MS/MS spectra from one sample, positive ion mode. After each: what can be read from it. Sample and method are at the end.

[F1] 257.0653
HIGH: 149.0598 [C9H9O2+]. MID: 123.0443 [C7H7O2+] / 121.0651 [C8H9O+] / 165.0548 [C9H9O3+ loss of C2H4O4] / 193.0499 [C10H9O4+ loss of CH2O2 + H2O]. LOW: 211.0605 [C10H11O5+ loss of CH2O2] / 167.0342 / 239.0917 / 95.0497 / 179.0704 / 57.0344 / 84.0814 / 150.0633 / 137.0600 / 75.0448 / 221.0810 / 110.0717 / 91.0548 / 109.0652 / 161.0598 / 167.0701 / 175.0754.
Annotation: Ion C11H13O7+, likely [M+H]+ of C11H12O7; structure open. Retention 9.5 min.

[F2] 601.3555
HIGH: 86.0970 [C5H12N+] / 143.1181 [C7H15N2O+] / 171.1130 [C8H15N2O2+]. MID: 229.1185 [C10H17N2O4+] / 201.1237 [C9H17N2O3+] / 286.1402 [C12H20N3O5+] / 239.1756 [C13H23N2O2+] / 203.1394 [C9H19N2O3+] / 284.1973 [C14H26N3O3+] / 399.2245 [C18H31N4O6+] / 211.1807 [C12H23N2O+]. LOW: 70.0659 / 342.2030 / 150.0778 / 199.1810 / 371.2294 / 283.2022 / 297.1813 / 227.1756 / 84.0814 / 116.0711 / 183.1133.
Annotation: Ion C27H49N6O9+, likely [M+H]+ of C27H48N6O9; structure open. Retention 9.9 min.

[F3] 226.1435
HIGH: 109.1014 [C8H13+] / 123.1170 [C9H15+] / 76.0399 [C2H6NO2+]. MID: 180.1384 [C11H18NO+ loss of CH2O2] / 81.0704 [C6H9+] / 151.1118 [C10H15O+ loss of C2H5NO2] / 85.0290 / 67.0550 [C5H7+] / 69.0706 / 226.1437 [C12H20NO3+ (precursor)] / 158.0812 / 107.0859 [C8H11+] / 170.0812. LOW: 133.1012 [C10H13+ loss of C2H7NO3] / 112.0759 / 124.0759 / 83.0497 [C5H7O+] / 109.0652 [C7H9O+] / 124.1203 / 95.0496 [C6H7O+] / 95.0860 [C7H11+] / 93.0704 [C7H9+].
Annotation: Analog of *N=CC(=O)O with * = one 8:1 acyl chain; mass difference +28.0313, +C2H4. So [M+H]+ of C12H19NO3. The formula is firmer than the structure. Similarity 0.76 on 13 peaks. Retention 10.3 min.

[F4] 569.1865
HIGH: 107.0496 [C7H7O+] / 130.0654 / 353.1022 / 419.1131 [C24H19O7+]. MID: 383.1130 / 301.0711 [C16H13O6+] / 395.1128 / 313.0714 [C17H13O6+] / 449.1240 [C25H21O8+] / 407.1130 [C23H19O7+] / 365.1020 / 289.0710 [C15H13O6+] / 247.0604 [C13H11O5+] / 401.1250 [C21H21O8+] / 377.1024 / 259.0603 [C14H11O5+] / 271.0603 [C15H11O5+] / 277.0708 [C14H13O6+] / 235.1081 / 144.0808 / 131.0688 / 235.0601 [C12H11O5+].
Annotation: Ion C26H33O14+, likely [M+H]+ of C26H32O14; structure open. Retention 10.4 min.

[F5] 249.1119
HIGH: 249.1123 [C14H17O4+ (precursor)] / 159.0807 [C11H11O+ loss of C3H6O3] / 187.0758 [C12H11O2+ loss of C2H6O2]. MID: 189.0913 [C12H13O2+ loss of C2H4O2] / 204.0786 [C12H12O3+•] / 131.0858 [C10H11+] / 161.0963 [C11H13O+ loss of C3H4O3] / 231.1017 [C14H15O3+ loss of H2O] / 129.0703 [C10H9+] / 171.0806 [C12H11O+ loss of C2H6O3] / 157.0651 [C11H9O+ loss of C3H8O3] / 221.1174 [C13H17O3+ loss of CO]. LOW: 199.0757 [C13H11O2+ loss of CH6O2] / 216.0785 [C13H12O3+•] / 143.0858 [C11H11+] / 95.0862 [C7H11+] / 121.1016 [C9H13+] / 173.0600 [C11H9O2+ loss of C3H8O2] / 93.0705 [C7H9+] / 137.0461 / 135.1171 [C10H15+] / 219.1020 [C13H15O3+ loss of CH2O].
Annotation: Ion formula C14H17O4+; adduct and structure open. Retention 10.4 min.

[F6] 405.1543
HIGH: 203.0707 [C12H11O3+] / 161.0600 [C10H9O2+]. MID: 221.0813 [C12H13O4+] / 104.0534 / 162.0551 / 193.0865 [C11H13O3+] / 357.1340 [C20H21O6+ loss of CH4O2] / 159.0590 / 86.0971 / 87.0560 / 233.0812 [C13H13O4+] / 91.0549 [C7H7+] / 194.0901 / 167.0706 [C9H11O3+] / 72.0816 / 315.1237 [C18H19O5+ loss of C3H6O3] / 89.0604 [C4H9O2+]. LOW: 175.0756 [C11H11O2+] / 325.1077 [C19H17O5+ loss of C2H8O3] / 121.0287 [C7H5O2+] / 116.0710 / 160.0430.
Annotation: Ion formula C21H25O8+; adduct and structure open. Retention 10.4 min.

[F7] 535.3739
HIGH: 535.3757 [C30H51N2O6+ (precursor)] / 129.1026 [C6H13N2O+] / 517.3652 [C30H49N2O5+ loss of H2O] / 84.0815 [C5H10N+]. MID: 147.1130 [C6H15N2O2+] / 499.3544 [C30H47N2O4+ loss of 2 H2O] / 130.0865 [C6H12NO2+] / 353.2479 / 335.2376 / 70.0659 / 307.2426 / 243.1383 [C16H19O2+]. LOW: 86.0971 / 116.0710 / 379.0811 / 391.0818 / 317.2266 / 481.3456 [C30H45N2O3+ loss of 3 H2O] / 72.0815 / 518.3672 / 433.0939 / 130.0502 [C5H8NO3+].
Annotation: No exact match. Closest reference: Lys-CDCA, CC(CCC(=O)NC(CCCCN)C(=O)O)C1CCC2C3C(O)CC4CC(O)CCC4(C)C3CCC12C ([M+H]+ 521.3949), shifted by +13.9793 (+O -H2). So [M+H]+ of C30H50N2O6. Treat the relationship as a lead only. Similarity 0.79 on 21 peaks. Retention 10.0 min.

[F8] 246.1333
HIGH: 86.0970 [C5H12N+] / 182.1178 [C10H16NO2+ loss of CH2O2 + H2O]. MID: 200.1285 [C10H18NO3+ loss of CH2O2] / 132.1021 [C6H14NO2+] / 114.0553 [C5H8NO2+] / 87.0447 [C4H7O2+] / 97.0289 / 115.0394 [C5H7O3+] / 228.1596 / 69.0707 [C5H9+] / 132.0659 [C5H10NO3+]. LOW: 133.1013 / 140.1069 / 193.1227 / 95.0861 / 107.0860 / 228.1245 [C11H18NO4+ loss of H2O] / 121.1015 / 165.0912 / 97.0653 [C6H9O+] / 119.0860 / 193.0862.
Annotation: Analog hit: 2-(3-carboxypropanoylamino)-3-methylpentanoic acid | CCC(C)C(N=C(O)CCC(=O)O)C(=O)O | [M+H]+ | delta +14.0157 | +CH2. Ion C11H20NO5+, neutral C11H19NO5. The scaffold is a hypothesis. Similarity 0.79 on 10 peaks. Retention 10.4 min.

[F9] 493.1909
HIGH: 165.0911 [C10H13O2+] / 161.0962 [C11H13O+] / 137.0963 [C9H13O+] / 207.1019 [C12H15O3+]. MID: 189.0913 [C12H13O2+] / 147.0806 [C10H11O+] / 107.0496 [C7H7O+] / 179.1069 [C11H15O2+] / 109.1016 [C8H13+] / 143.0858 [C11H11+]. LOW: 133.1015 [C10H13+] / 225.1124 [C12H17O4+] / 141.0184 [C6H5O4+] / 197.1176 / 145.1014 / 99.0446 / 163.1119 / 119.0859 / 79.0549 / 109.0654 / 162.1001 / 86.0970.
Annotation: Ion formula C21H33O13+; adduct and structure open. Retention 10.1 min.

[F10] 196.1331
HIGH: 140.0707 [C7H10NO2+ loss of C4H8] / 178.1228 [C11H16NO+ loss of H2O] / 196.1335 [C11H18NO2+ (precursor)] / 150.1279 [C10H16N+ loss of CH2O2]. MID: 94.0657 [C6H8N+] / 179.0705. LOW: 133.1014 [C10H13+ loss of CH5NO2] / 168.1021 / 108.0813 / 107.0860 / 112.0762 / 105.0704 / 137.0600 / 151.0756 / 123.0444 / 81.0706 / 109.1016 / 67.0550 / 141.0741 / 136.1120 / 161.0600 / 122.0969.
Annotation: Ion formula C11H18NO2+; adduct and structure open. May be an in-source fragment. Retention 9.9 min.

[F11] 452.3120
HIGH: 452.3122 [C24H42N3O5+ (precursor)] / 156.0769 [C6H10N3O2+] / 110.0717 [C5H8N3+] / 406.3069 [C23H40N3O3+ loss of CH2O2]. MID: 112.0873 / 408.3230. LOW: 95.0609 [C5H7N2+] / 407.3032 / 83.0610 [C4H7N2+] / 140.0709 / 434.3025 [C24H40N3O4+ loss of H2O] / 70.0659 / 146.0813 / 406.1050 / 391.2965 / 86.0971 / 213.1237 / 388.2960 / 268.1657 / 85.1018 / 139.0502 / 81.0705.
Annotation: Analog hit: FA 14:1 amide of histidine | [M+H]+ | delta +88.0524 | +C4H8O2. So [M+H]+ of C24H41N3O5. The scaffold is a hypothesis. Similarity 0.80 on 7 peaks. Retention 10.3 min.

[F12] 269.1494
HIGH: 84.0815 [C5H10N+] / 223.1447 [C12H19N2O2+ loss of CH2O2] / 205.1347 [C12H17N2O+ loss of CH2O2 + H2O]. MID: 178.1229 [C11H16NO+ loss of C2H5NO3] / 233.1170 / 215.1072 / 269.1516 [C13H21N2O4+ (precursor)] / 187.1121 / 70.0660 [C4H8N+] / 145.1012 [C11H13+] / 109.0652 [C7H9O+] / 110.0718 / 126.0917 [C7H12NO+] / 81.0706 [C6H9+] / 107.0859 [C8H11+] / 97.0654 [C6H9O+] / 191.1070 [C12H15O2+ loss of CH6N2O2] / 233.1525 / 93.0704 [C7H9+] / 95.0861 [C7H11+] / 173.0966 [C12H13O+ loss of CH8N2O3] / 69.0707 [C5H9+].
Annotation: Ion C13H21N2O4+, likely [M+H]+ of C13H20N2O4; structure open. Retention 9.7 min.

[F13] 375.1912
HIGH: 88.0763 [C4H10NO+] / 375.1920 [C20H27N2O5+ (precursor)] / 329.1866 [C19H25N2O3+ loss of CH2O2] / 188.1649 [C10H22NO2+] / 86.0971 [C5H12N+]. MID: 311.1761 [C19H23N2O2+ loss of CH2O2 + H2O] / 70.0660 [C4H8N+] / 189.1682 / 158.0603 [C10H8NO+] / 89.0796 / 72.0816 [C4H10N+] / 62.0609 [C2H8NO+] / 357.1812 [C20H25N2O4+ loss of H2O] / 175.0873 [C10H11N2O+] / 285.9839 / 133.0321 / 243.0800 [C18H11O+] / 162.0220 / 95.0497 [C6H7O+]. LOW: 116.0710 [C5H10NO2+] / 81.0707 [C6H9+] / 130.0653 [C9H8N+].
Annotation: Ion C20H27N2O5+, likely [M+H]+ of C20H26N2O5; structure open. Retention 10.2 min.

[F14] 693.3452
HIGH: 302.0988 / 231.0614 [C8H11N2O6+] / 120.0812 [C8H10N+] / 86.0971 [C5H12N+]. MID: 274.1038 [C10H16N3O6+] / 233.1652 [C14H21N2O+] / 191.1184 [C11H15N2O+] / 203.0666 [C7H11N2O5+] / 245.1866 [C12H25N2O3+]. LOW: 219.1132 [C12H15N2O2+] / 421.1732 / 256.0934 / 449.1680 / 261.1604 / 185.0558 / 284.0885 / 70.0659 / 88.0397 / 403.1627 / 370.1617 / 303.1018 / 404.1456.
Annotation: Ion C32H49N6O11+, likely [M+H]+ of C32H48N6O11; structure open. Retention 10.2 min.

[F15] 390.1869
HIGH: 201.1237 [C9H17N2O3+] / 86.0970 [C5H12N+] / 88.0399 [C3H6NO2+] / 132.1021 [C6H14NO2+] / 247.1293 [C10H19N2O5+] / 126.0552 [C6H8NO2+] / 74.0608 [C3H8NO+] / 116.0710 [C5H10NO2+] / 241.0820 [C10H13N2O5+] / 197.0561 [C8H9N2O4+] / 212.0921 [C10H14NO4+]. MID: 102.0555 [C4H8NO2+] / 104.0533 / 144.0657 [C6H10NO3+] / 229.1186 [C10H17N2O4+] / 301.0169 / 187.1081 [C8H15N2O3+] / 170.0603 [C11H8NO+] / 166.0863 [C9H12NO2+] / 70.0659 [C4H8N+] / 159.0919 [C10H11N2+] / 130.0502 [C5H8NO3+].
Annotation: Ion C16H28N3O8+, likely [M+H]+ of C16H27N3O8; structure open. Retention 9.6 min.

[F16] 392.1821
HIGH: 120.0809 [C8H10N+] / 116.0708 [C5H10NO2+] / 86.0970 [C5H12N+]. MID: 70.0658 [C4H8N+] / 263.1396 [C14H19N2O3+] / 149.0234 [C8H5O3+] / 277.1181 [C14H17N2O4+] / 136.0755 [C8H10NO+]. LOW: 84.0814 [C5H10N+] / 130.0500 / 72.0815 / 84.0450 / 308.2583 / 150.0583 / 300.1098 / 188.0713 / 114.0552 / 216.0880 / 259.1078 / 231.1127 / 121.0845 / 150.0271.
Annotation: Ion C19H26N3O6+, likely [M+H]+ of C19H25N3O6; structure open. Likely class: Carboxylic acids and derivatives. Retention 9.5 min.
Possible structures for C19H25N3O6 [M+H]+ (probability): NC(CCC(=O)NC(Cc1ccccc1)C(=O)N1CCCC1C(=O)O)C(=O)O (in silico): 0.20 | not listed: 0.80

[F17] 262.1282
HIGH: 202.1073 [C9H16NO4+ loss of C2H4O2] / 200.2010. MID: 184.0969 [C9H14NO3+ loss of C2H6O3]. LOW: 88.0762 [C4H10NO+] / 142.0863 [C7H12NO2+] / 116.0344 / 244.2270 / 124.0758 / 203.1109 / 102.0917 / 98.0240 / 100.0397 / 234.1235 / 220.1178 / 70.0658 / 244.1187 / 90.0554 / 73.0291 / 169.0858 / 95.0496 / 157.0759 / 166.0862.
Annotation: Ion C11H20NO6+, likely [M+H]+ of C11H19NO6; structure open. Retention 9.7 min.
Possible structures for C11H19NO6 [M+H]+ (probability): CC(=O)OCC(C)(C)C(O)C(=O)NCCC(=O)O (in silico): 0.15 | CC(=O)OC(=O)CCNC(=O)C(O)C(C)(C)CO: 0.04 | not listed: 0.81

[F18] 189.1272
HIGH: 189.1274 [C13H17O+ (precursor)] / 171.1169 [C13H15+ loss of H2O] / 147.1169 [C11H15+ loss of C2H2O] / 145.1013 [C11H13+ loss of C2H4O]. MID: 156.0935 [C12H12+•] / 119.0858 [C9H11+ loss of C4H6O] / 159.1169 [C12H15+ loss of CH2O] / 105.0703 [C8H9+ loss of C5H8O] / 174.1041 [C12H14O+•] / 133.0650 [C9H9O+ loss of C4H8] / 147.0805 [C10H11O+ loss of C3H6]. LOW: 143.0857 [C11H11+ loss of C2H6O] / 131.0857 [C10H11+ loss of C3H6O] / 147.0634 / 91.0547 [C7H7+ loss of C6H10O] / 106.9049 / 117.0701 [C9H9+ loss of C4H8O] / 133.1012 [C10H13+ loss of C3H4O] / 130.0779 / 93.0705 [C7H9+ loss of C6H8O] / 147.9310 / 69.0343 [C4H5O+].
Annotation: Ion formula C13H17O+; adduct and structure open. Retention 9.6 min.

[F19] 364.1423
HIGH: 122.0273 [C3H8NO2S+] / 225.1123 [C12H17O4+] / 229.0896 [C11H17O3S+] / 202.0173 [C7H8NO4S+] / 282.1163 [C14H20NO3S+ loss of CH6O4]. MID: 189.0913 [C12H13O2+] / 76.0223 [C2H6NS+] / 161.0964 [C11H13O+] / 207.1019 [C12H15O3+] / 328.1218 [C15H22NO5S+ loss of 2 H2O] / 310.1114 [C15H20NO4S+ loss of 3 H2O] / 156.0115 [C6H6NO2S+] / 133.1014 [C10H13+] / 179.1071 [C11H15O2+] / 169.0498 [C8H9O4+] / 72.0816 [C4H10N+] / 182.0135 [C4H8NO5S+] / 264.1057 [C14H18NO2S+] / 257.0844 [C12H17O4S+] / 147.0444 [C9H7O2+] / 120.0812 [C8H10N+] / 125.0600 [C7H9O2+].
Annotation: Ion C15H26NO7S+, likely [M+H]+ of C15H25NO7S; structure open. Likely class: Carboxylic acids and derivatives. Retention 9.9 min.

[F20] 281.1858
HIGH: 217.1703 [C14H21N2+ loss of CH2O2 + H2O] / 84.0814 [C5H10N+] / 235.1807 [C14H23N2O+ loss of CH2O2]. MID: 217.1235 [C14H17O2+ loss of CH8N2O] / 82.0658 [C5H8N+] / 178.0582 / 245.1172 / 161.0963 [C11H13O+] / 281.1863 [C15H25N2O3+ (precursor)] / 189.1276 [C13H17O+ loss of C2H8N2O2] / 199.1121 [C14H15O+ loss of CH10N2O2] / 95.0861 [C7H11+] / 97.0653 [C6H9O+] / 93.0704 [C7H9+] / 137.0962 [C9H13O+] / 123.0806 [C8H11O+] / 263.1264 / 157.1013 [C12H13+] / 107.0860 [C8H11+] / 120.0811 [C8H10N+] / 171.1169 [C13H15+] / 182.0791.
Annotation: Best ion formula, uncertain: C15H25N2O3+. Retention 10.3 min.

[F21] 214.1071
HIGH: 137.0599 [C8H9O2+ loss of C2H7NO2] / 168.1020 [C9H14NO2+ loss of CH2O2]. MID: 196.1332 / 179.0706 [C10H11O3+ loss of H2O + NH3] / 153.0912 [C9H13O2+ loss of CH3NO2] / 93.0704 [C7H9+] / 109.0652 [C7H9O+]. LOW: 107.0859 [C8H11+] / 95.0861 [C7H11+] / 109.1016 [C8H13+] / 123.0807 / 135.0806 / 99.0446 / 81.0705 / 151.0755 / 125.0965 / 137.0966 / 135.1171 / 126.0552 / 133.1014 / 138.0632 / 97.0654.
Annotation: Ion formula C10H16NO4+; adduct and structure open. Retention 10.5 min.

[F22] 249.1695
HIGH: 195.1383 [C12H19O2+ loss of 3 H2O] / 81.0705 [C6H9+] / 149.1327 [C11H17+] / 213.1487 [C12H21O3+ loss of 2 H2O] / 167.1432 [C11H19O+ loss of CH6O4] / 95.0861 [C7H11+] / 97.0653 [C6H9O+] / 93.0704 [C7H9+] / 135.1171 [C10H15+] / 67.0550 [C5H7+] / 159.1170 [C12H15+ loss of H10O5] / 177.1276 [C12H17O+ loss of H8O4] / 107.0860 [C8H11+] / 71.0499 [C4H7O+]. MID: 83.0498 [C5H7O+] / 121.1015 [C9H13+] / 85.0654 [C5H9O+] / 133.1014 [C10H13+] / 109.1016 [C8H13+] / 79.0549 [C6H7+] / 83.0862 [C6H11+] / 111.0809 [C7H11O+].
Annotation: Ion C12H25O5+, likely [M+H]+ of C12H24O5; structure open. Retention 10.0 min.
Possible structures for C12H24O5 [M+H]+ (probability): O=C(O)CCCCCCCCC(O)C(O)CO (in silico): 0.09 | O=C(O)CCCCCCCC(O)C(O)CCO (in silico): 0.03 | not listed: 0.88

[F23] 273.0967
HIGH: 140.0469 [C7H8O3+•] / 155.0703 [C8H11O3+] / 184.0368 [C8H8O5+•] / 199.0603 [C9H11O5+ loss of C3H6O2] / 123.0443 [C7H7O2+]. MID: 181.0498 [C9H9O4+ loss of C3H8O3] / 95.0497 [C6H7O+] / 57.0344 [C3H5O+] / 75.0448 [C3H7O2+]. LOW: 167.0341 [C8H7O4+] / 213.0660 / 128.0708 / 84.0814 / 197.0448 / 125.0964 / 142.0501 / 129.1025 / 114.0554 / 173.0810 / 81.0706 / 130.0865 / 93.0705.
Annotation: Ion C12H17O7+, likely [M+H]+ of C12H16O7; structure open. Retention 9.7 min.
Possible structures for C12H16O7 [M+H]+ (probability): COc1cc(C(=O)O)cc(OC)c1OCC(O)CO (in silico): 0.13 | 2,3-dihydroxypropyl 4-hydroxy-3,5-dimethoxybenzoate, COc1cc(C(=O)OCC(O)CO)cc(OC)c1O: 0.10 | COc1cc(C(=O)OC(CO)CO)cc(OC)c1O: 0.10 | COc1cc(C(=O)O)cc(OC)c1OC(CO)CO (in silico): 0.03 | not listed: 0.64

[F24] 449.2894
HIGH: 95.0860 [C7H11+] / 123.0807 [C8H11O+] / 149.0963 [C10H13O+] / 207.1383 [C13H19O2+] / 135.1170 [C10H15+] / 189.1277 [C13H17O+] / 113.0601 [C6H9O2+] / 161.1327 [C12H17+]. MID: 85.0654 [C5H9O+] / 119.0859 [C9H11+] / 165.1276 [C11H17O+] / 107.0860 [C8H11+] / 147.1171 [C11H15+] / 151.1483 [C11H19+] / 121.1015 [C9H13+] / 163.1119 [C11H15O+] / 67.0551 [C5H7+] / 136.0620 / 179.1433 [C12H19O+] / 137.0963 [C9H13O+] / 105.0703 [C8H9+]. LOW: 86.0971.
Annotation: Ion formula C26H41O6+; adduct and structure open. Retention 10.4 min.

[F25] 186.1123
HIGH: 140.1071 [C8H14NO+ loss of CH2O2] / 186.1127 [C9H16NO3+ (precursor)]. MID: 84.0814 [C5H10N+] / 72.0452 [C3H6NO+] / 86.0971 [C5H12N+] / 122.0968. LOW: 112.1125 / 69.0707 [C5H9+] / 73.0656 / 70.0295 [C3H4NO+] / 84.0450 [C4H6NO+] / 68.0503 / 71.0863 / 95.0861 / 81.0705 / 141.1105 / 109.0653 / 67.0551 / 123.0809 / 109.1017.
Annotation: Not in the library, but it fragments like 2-methyl-2-(piperidin-1-yl)propanoic acid (CC(C)(C(=O)O)N1CCCCC1) offset by +13.9793 = +O -H2. Likely C9H15NO3, observed as [M+H]+. The link is tentative. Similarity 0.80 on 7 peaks. Retention 10.3 min.

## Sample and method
Organism or sample type: Mus musculus
MS platform: Q-Exactive
Study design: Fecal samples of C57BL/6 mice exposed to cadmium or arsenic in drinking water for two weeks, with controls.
Method: nanoLC Q-Exactive positive DDA
Material: feces
Medium: drinking water
Time: 2 weeks exposure
Strain: C57BL/6
Data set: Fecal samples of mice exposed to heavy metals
